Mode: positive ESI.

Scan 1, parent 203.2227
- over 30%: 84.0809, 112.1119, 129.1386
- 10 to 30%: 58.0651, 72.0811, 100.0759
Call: [M+H]+ of Spermine (C10H26N4); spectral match. NCCCNCCCCNCCCN. Belongs to Organic nitrogen compounds > Organonitrogen compounds. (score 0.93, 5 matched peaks). Observed at 438 s. CE 50.
Assigned peaks: m/z 58.0651 C3H8N+; m/z 72.0811 C4H10N+; m/z 84.0809 C5H10N+; m/z 129.1386 C7H17N2+ (piece *CCCCNCCCN)

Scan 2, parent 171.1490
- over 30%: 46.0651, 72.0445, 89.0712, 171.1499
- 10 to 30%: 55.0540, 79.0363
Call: C9H19N2O+; most likely C9H18N2O as [M+H]+. No structure assigned. Likely class: Organic carbonic acids and derivatives. Observed at 438 s. CE 50.
Assigned peaks: m/z 46.0651 C2H8N+; m/z 55.0540 C4H7+; m/z 72.0445 C3H6NO+ (C6H13N lost); m/z 89.0712 C3H9N2O+ (C6H10 lost); m/z 171.1499 C9H19N2O+ (precursor)
Ranked candidates for C9H18N2O [M+H]+: 3-Cyclohexyl-1,1-dimethylurea, CN(C)C(=O)NC1CCCCC1 (0.31); none of these (0.69)

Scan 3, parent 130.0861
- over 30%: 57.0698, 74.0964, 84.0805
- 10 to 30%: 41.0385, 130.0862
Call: C6H12NO2+; most likely C6H11NO2 as [M+H]+. No structure assigned. Observed at 438 s. CE 50.
Assigned peaks: m/z 41.0385 C3H5+ (C3H7NO2 lost); m/z 57.0698 C4H9+ (C2H3NO2 lost); m/z 74.0964 C4H12N+ (C2O2 lost); m/z 84.0805 C5H10N+ (CH2O2 lost); m/z 130.0862 C6H12NO2+ (precursor)
Ranked candidates for C6H11NO2 [M+H]+: Pipecolic acid, O=C(O)C1CCCCN1 (0.21); 2-imino-4-methylpentanoic acid, CC(C)CC(=N)C(=O)O (0.03); none of these (0.76)

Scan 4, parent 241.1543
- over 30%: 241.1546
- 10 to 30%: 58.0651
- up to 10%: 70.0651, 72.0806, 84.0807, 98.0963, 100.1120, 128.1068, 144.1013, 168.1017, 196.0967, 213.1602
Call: The ion is C12H21N2O3+. Observed at 439 s. CE 50.
Assigned peaks: m/z 58.0651 C3H8N+; m/z 70.0651 C4H8N+; m/z 84.0807 C5H10N+; m/z 98.0963 C6H12N+; m/z 128.1068 C7H14NO+; m/z 144.1013 C7H14NO2+ (C5H7NO lost); m/z 168.1017 C9H14NO2+ (C3H7NO lost); m/z 196.0967 C10H14NO3+ (C2H7N lost); m/z 241.1546 C12H21N2O3+ (precursor)
Ranked candidates: N,N-dimethyl-prolyl-proline, C[N+]1(C)CCCC1C(=O)N1CCCC1C(=O)O as [M]+ (0.30); CN(C)CCC=CC(=O)N1CCCC1C(=O)O as [M+H]+ (in silico) (0.03); none of these (0.67)

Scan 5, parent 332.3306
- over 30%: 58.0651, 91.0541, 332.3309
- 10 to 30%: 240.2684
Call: [M]+ of C23H42N: Benzyl-dimethyl-tetradecylammonium, CCCCCCCCCCCCCC[N+](C)(C)Cc1ccccc1, or an isomer much like it. Likely class: Benzene and substituted derivatives. Observed at 439 s. CE 50.
Assigned peaks: m/z 58.0651 C3H8N+; m/z 91.0541 C7H7+; m/z 240.2684 C16H34N+ (C7H8 lost); m/z 332.3309 C23H42N+ (precursor)
Ranked candidates for C23H42N [M]+: Benzyl-dimethyl-tetradecylammonium, CCCCCCCCCCCCCC[N+](C)(C)Cc1ccccc1 (0.97); none of these (0.03)

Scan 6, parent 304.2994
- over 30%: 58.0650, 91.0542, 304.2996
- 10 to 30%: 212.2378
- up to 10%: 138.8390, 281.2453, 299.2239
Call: [M]+ of C21H38N: Benzododecinium, CCCCCCCCCCCC[N+](C)(C)Cc1ccccc1, or an isomer much like it. Observed at 439 s. CE 50.
Assigned peaks: m/z 58.0650 C3H8N+; m/z 91.0542 C7H7+; m/z 212.2378 C14H30N+ (C7H8 lost); m/z 304.2996 C21H38N+ (precursor)
Ranked candidates for C21H38N [M]+: Benzododecinium, CCCCCCCCCCCC[N+](C)(C)Cc1ccccc1 (0.97); none of these (0.03)

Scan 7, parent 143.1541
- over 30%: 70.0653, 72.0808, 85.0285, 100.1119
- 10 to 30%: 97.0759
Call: The ion is C8H19N2+. Observed at 439 s. CE 50.
Assigned peaks: m/z 70.0653 C4H8N+ (C4H11N lost); m/z 72.0808 C4H10N+ (C4H9N lost); m/z 100.1119 C6H14N+ (C2H5N lost)

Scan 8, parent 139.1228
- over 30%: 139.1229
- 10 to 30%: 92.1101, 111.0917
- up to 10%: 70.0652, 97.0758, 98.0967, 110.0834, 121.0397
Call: The ion is C8H15N2+. Observed at 440 s. CE 50.
Assigned peaks: m/z 70.0652 C4H8N+ (C4H7N lost); m/z 97.0758 C5H9N2+ (C3H6 lost); m/z 98.0967 C6H12N+ (C2H3N lost); m/z 111.0917 C6H11N2+ (C2H4 lost); m/z 139.1229 C8H15N2+ (precursor)

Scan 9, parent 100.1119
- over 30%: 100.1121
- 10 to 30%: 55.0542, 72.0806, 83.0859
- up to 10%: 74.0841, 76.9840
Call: C6H14N+; most likely C6H13N as [M+H]+. No structure assigned. Observed at 440 s. CE 50.
Assigned peaks: m/z 55.0542 C4H7+ (C2H7N lost); m/z 72.0806 C4H10N+ (C2H4 lost); m/z 83.0859 C6H11+ (NH3 lost); m/z 100.1121 C6H14N+ (precursor)
Ranked candidates for C6H13N [M+H]+: Cyclohexylamine, NC1CCCCC1 (0.22); 2-ethyl-3-methylcyclopropan-1-amine, CCC1C(C)C1N (0.11); 2,3-dimethylcyclobutan-1-amine, CC1CC(N)C1C (0.04); none of these (0.63)

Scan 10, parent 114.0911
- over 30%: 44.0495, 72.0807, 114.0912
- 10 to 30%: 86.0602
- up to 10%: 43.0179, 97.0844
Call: C6H12NO+; most likely C6H11NO as [M+H]+. No structure assigned. Observed at 440 s. CE 50.
Assigned peaks: m/z 43.0179 C2H3O+ (C4H9N lost); m/z 44.0495 C2H6N+ (C4H6O lost); m/z 72.0807 C4H10N+ (C2H2O lost); m/z 86.0602 C4H8NO+ (C2H4 lost); m/z 114.0912 C6H12NO+ (precursor)

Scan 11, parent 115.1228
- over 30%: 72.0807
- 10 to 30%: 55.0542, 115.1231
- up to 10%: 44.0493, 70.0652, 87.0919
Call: C6H15N2+; most likely C6H14N2 as [M+H]+. No structure assigned. Observed at 441 s. CE 50.
Assigned peaks: m/z 44.0493 C2H6N+ (C4H9N lost); m/z 55.0542 C4H7+ (C2H8N2 lost); m/z 70.0652 C4H8N+ (C2H7N lost); m/z 72.0807 C4H10N+ (C2H5N lost); m/z 87.0919 C4H11N2+ (C2H4 lost); m/z 115.1231 C6H15N2+ (precursor)
Ranked candidates for C6H14N2 [M+H]+: 2,4,5-trimethylimidazolidine, CC1NC(C)C(C)N1 (0.05); 2-methyl-1,3-diazepane, CC1NCCCCN1 (0.04); N'-ethenylbutane-1,4-diamine, C=CNCCCCN (0.04); 2-(aziridin-1-yl)-2-methylpropan-1-amine, CC(C)(CN)N1CC1 (0.03); none of these (0.84)

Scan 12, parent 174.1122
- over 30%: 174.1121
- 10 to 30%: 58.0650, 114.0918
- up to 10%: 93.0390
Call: C8H16NO3+; most likely C8H15NO3 as [M+H]+. No structure assigned. Observed at 441 s. CE 50.
Assigned peaks: m/z 58.0650 C3H8N+; m/z 114.0918 C6H12NO+ (C2H4O2 lost); m/z 174.1121 C8H16NO3+ (precursor)

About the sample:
Acquired on: Thermo Orbitrap Exploris 240
Sample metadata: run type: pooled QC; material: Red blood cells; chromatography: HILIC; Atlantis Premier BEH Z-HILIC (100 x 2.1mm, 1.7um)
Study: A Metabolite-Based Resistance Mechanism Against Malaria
